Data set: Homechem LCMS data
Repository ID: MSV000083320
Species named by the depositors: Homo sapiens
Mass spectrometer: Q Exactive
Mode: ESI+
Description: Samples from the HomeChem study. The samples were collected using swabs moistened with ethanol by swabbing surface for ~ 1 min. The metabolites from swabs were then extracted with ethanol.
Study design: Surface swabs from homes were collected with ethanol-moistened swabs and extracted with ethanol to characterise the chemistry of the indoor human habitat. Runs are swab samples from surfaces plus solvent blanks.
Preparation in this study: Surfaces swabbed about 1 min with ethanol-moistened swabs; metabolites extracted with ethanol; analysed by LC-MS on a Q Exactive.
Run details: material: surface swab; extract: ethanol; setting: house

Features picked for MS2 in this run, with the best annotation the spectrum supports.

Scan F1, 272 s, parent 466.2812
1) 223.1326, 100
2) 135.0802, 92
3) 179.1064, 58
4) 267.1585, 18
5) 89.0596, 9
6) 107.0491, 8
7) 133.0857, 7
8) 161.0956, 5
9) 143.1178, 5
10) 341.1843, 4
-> Likely formula C25H36O7 ([M+NH4]+, ion C25H40NO7+). Likely class: Benzene and substituted derivatives. Estimated probability 0.99.
Peaks:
267.1585: C15H23O4+
223.1326: C13H19O3+
179.1064: C11H15O2+
161.0956: C11H13O+
135.0802: C9H11O+
107.0491: C7H7O+
Ranked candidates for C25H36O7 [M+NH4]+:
CC(C)(c1ccc(OCCOCCO)cc1)c1ccc(OCCOCCOCCO)cc1 (in silico) (0.21)
not listed (0.79)

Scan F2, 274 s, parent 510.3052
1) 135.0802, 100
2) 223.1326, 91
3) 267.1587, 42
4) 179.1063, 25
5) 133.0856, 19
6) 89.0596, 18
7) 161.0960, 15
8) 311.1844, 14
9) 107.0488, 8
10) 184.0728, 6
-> Likely formula C27H40O8 ([M+NH4]+, ion C27H44NO8+). Likely class: Benzene and substituted derivatives. Estimated probability 0.98.
Peaks:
311.1844: C17H27O5+
267.1587: C15H23O4+
223.1326: C13H19O3+
179.1063: C11H15O2+
161.0960: C11H13O+
135.0802: C9H11O+
107.0488: C7H7O+
Ranked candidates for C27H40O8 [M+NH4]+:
CC(C)(c1ccc(OCCOCCOCCO)cc1)c1ccc(OCCOCCOCCO)cc1 (0.25)
CC(C)(c1ccc(OCCOCCO)cc1)c1ccc(OCCOCCOCCOCCO)cc1 (in silico) (0.08)
CCC(c1ccc(OCCOCCOCCO)cc1)c1ccc(OCCOCCOCCO)cc1 (0.04)
not listed (0.63)

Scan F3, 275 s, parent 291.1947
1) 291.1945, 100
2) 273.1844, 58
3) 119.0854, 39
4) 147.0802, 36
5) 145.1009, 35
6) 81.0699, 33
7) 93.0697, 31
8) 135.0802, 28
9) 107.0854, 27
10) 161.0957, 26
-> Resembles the [M+H]+ spectrum of 8-[3-oxo-2-[(E)-pent-2-enyl]cyclopenten-1-yl]octanoic acid (CCC=CCC1=C(CCCCCCCC(=O)O)CCC1=O, m/z 293.2111); the precursor differs by -H2. 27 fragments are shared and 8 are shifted. That gives C18H26O3 ([M+H]+). Probably two fewer hydrogens (one more ring or double bond); the site is not known. The link is tentative.
Peaks:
291.1945: C18H27O3+ precursor
273.1844: C18H25O2+ (loss of H2O)
161.0957: C11H13O+
147.0802: C10H11O+
145.1009: C11H13+
135.0802: C9H11O+
119.0854: C9H11+
107.0854: C8H11+
93.0697: C7H9+
81.0699: C6H9+

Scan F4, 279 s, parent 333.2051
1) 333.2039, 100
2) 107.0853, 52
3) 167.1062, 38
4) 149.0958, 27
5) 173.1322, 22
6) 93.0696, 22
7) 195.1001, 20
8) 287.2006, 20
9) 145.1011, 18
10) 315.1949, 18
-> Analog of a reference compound (CC(C(=O)O)C1CCC2(C)C3C(=O)C=C4C(CCC(=O)C4(C)C)C3(C)CCC12C); mass difference -68.0626, -C5H8. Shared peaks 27, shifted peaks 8. Ion C20H29O4+, neutral C20H28O4. Treat the relationship as a lead only.
Peaks:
333.2039: C20H29O4+ precursor
315.1949: C20H27O3+ (loss of H2O)
287.2006: C19H27O2+ (loss of CH2O2)
173.1322: C13H17+
167.1062: C10H15O2+
149.0958: C10H13O+
145.1011: C11H13+
107.0853: C8H11+
93.0696: C7H9+

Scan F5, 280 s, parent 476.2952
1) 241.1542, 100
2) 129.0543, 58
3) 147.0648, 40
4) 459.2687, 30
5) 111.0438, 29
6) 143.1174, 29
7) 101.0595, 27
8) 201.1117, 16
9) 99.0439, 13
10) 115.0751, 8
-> The ion is best explained as C22H42N3O8+.
Peaks:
459.2687: C22H39N2O8+ (loss of NH3)
241.1542: C12H21N2O3+
201.1117: C10H17O4+
147.0648: C6H11O4+
143.1174: C7H15N2O+
129.0543: C6H9O3+
115.0751: C6H11O2+
111.0438: C6H7O2+
101.0595: C5H9O2+
99.0439: C5H7O2+

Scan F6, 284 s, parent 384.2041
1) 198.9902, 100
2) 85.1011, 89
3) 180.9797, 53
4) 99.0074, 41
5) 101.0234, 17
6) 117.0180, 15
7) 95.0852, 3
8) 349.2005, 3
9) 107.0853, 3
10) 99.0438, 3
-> Likely formula C16H30O7S ([M+NH4]+, ion C16H34NO7S+). Likely class: Fatty Acyls. Estimated probability 0.99.
Peaks:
198.9902: C4H7O7S+
180.9797: C4H5O6S+
117.0180: C4H5O4+
101.0234: C4H5O3+
99.0074: C4H3O3+
85.1011: C6H13+
Ranked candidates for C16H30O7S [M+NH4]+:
1,4-di(hexan-2-yloxy)-1,4-dioxobutane-2-sulfonic acid, CCCCC(C)OC(=O)CC(C(=O)OC(C)CCCC)S(=O)(=O)O (0.06)
CC(C)CC(C)OC(=O)CC(C(=O)OC(C)CC(C)C)S(=O)(=O)O (0.05)
1,4-bis(2-ethylbutoxy)-1,4-dioxobutane-2-sulfonic acid, CCC(CC)COC(=O)CC(C(=O)OCC(CC)CC)S(=O)(=O)O (0.04)
1,4-dihexoxy-1,4-dioxobutane-2-sulfonic acid, CCCCCCOC(=O)CC(C(=O)OCCCCCC)S(=O)(=O)O (0.03)
CC(OC(=O)CC(C(=O)OC(C)C(C)(C)C)S(=O)(=O)O)C(C)(C)C (0.03)
not listed (0.79)

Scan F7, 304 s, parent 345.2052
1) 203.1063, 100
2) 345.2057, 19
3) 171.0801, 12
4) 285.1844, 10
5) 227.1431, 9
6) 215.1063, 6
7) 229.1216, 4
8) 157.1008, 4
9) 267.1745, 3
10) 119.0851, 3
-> Composition C21H29O4+; not identified further. Likely class: Prenol lipids. Estimated probability 1.00.
Peaks:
345.2057: C21H29O4+ precursor
285.1844: C19H25O2+ (loss of C2H4O2)
227.1431: C16H19O+
215.1063: C14H15O2+
203.1063: C13H15O2+
171.0801: C12H11O+

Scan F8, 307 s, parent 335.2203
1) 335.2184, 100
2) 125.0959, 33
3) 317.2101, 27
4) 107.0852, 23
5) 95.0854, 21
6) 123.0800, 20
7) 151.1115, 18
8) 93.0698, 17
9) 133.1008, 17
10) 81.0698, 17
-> Unassigned.

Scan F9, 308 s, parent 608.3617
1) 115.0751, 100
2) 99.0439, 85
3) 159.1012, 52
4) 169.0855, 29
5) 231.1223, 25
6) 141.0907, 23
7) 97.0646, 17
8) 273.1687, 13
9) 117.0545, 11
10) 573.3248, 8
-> Likely formula C29H50O12 ([M+NH4]+, ion C29H54NO12+). Estimated probability 0.92.
Peaks:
573.3248: C29H49O11+ (loss of H2O + NH3)
273.1687: C14H25O5+
231.1223: C11H19O5+
169.0855: C9H13O3+
159.1012: C8H15O3+
141.0907: C8H13O2+
117.0545: C5H9O3+
115.0751: C6H11O2+
99.0439: C5H7O2+
97.0646: C6H9O+

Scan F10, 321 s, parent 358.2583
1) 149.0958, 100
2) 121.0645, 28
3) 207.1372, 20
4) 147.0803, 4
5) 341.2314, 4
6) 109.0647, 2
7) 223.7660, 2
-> Tentative composition C19H36NO5+. Another ion of the same compound would help confirm this. Estimated probability 0.84.
Peaks:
149.0958: C10H13O+
147.0803: C10H11O+
121.0645: C8H9O+

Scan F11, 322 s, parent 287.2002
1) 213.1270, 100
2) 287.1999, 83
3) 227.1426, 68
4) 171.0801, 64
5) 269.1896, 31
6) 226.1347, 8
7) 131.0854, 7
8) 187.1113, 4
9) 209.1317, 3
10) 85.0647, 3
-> Composition C19H27O2+; not identified further. Likely class: Prenol lipids. Estimated probability 1.00.
Peaks:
287.1999: C19H27O2+ precursor
269.1896: C19H25O+ (loss of H2O)
227.1426: C16H19O+ (loss of C3H8O)
213.1270: C15H17O+ (loss of C4H10O)
171.0801: C12H11O+
131.0854: C10H11+

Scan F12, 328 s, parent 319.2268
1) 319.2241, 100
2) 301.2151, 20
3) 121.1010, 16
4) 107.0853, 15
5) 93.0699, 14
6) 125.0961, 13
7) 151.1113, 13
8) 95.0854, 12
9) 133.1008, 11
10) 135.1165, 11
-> Unassigned.
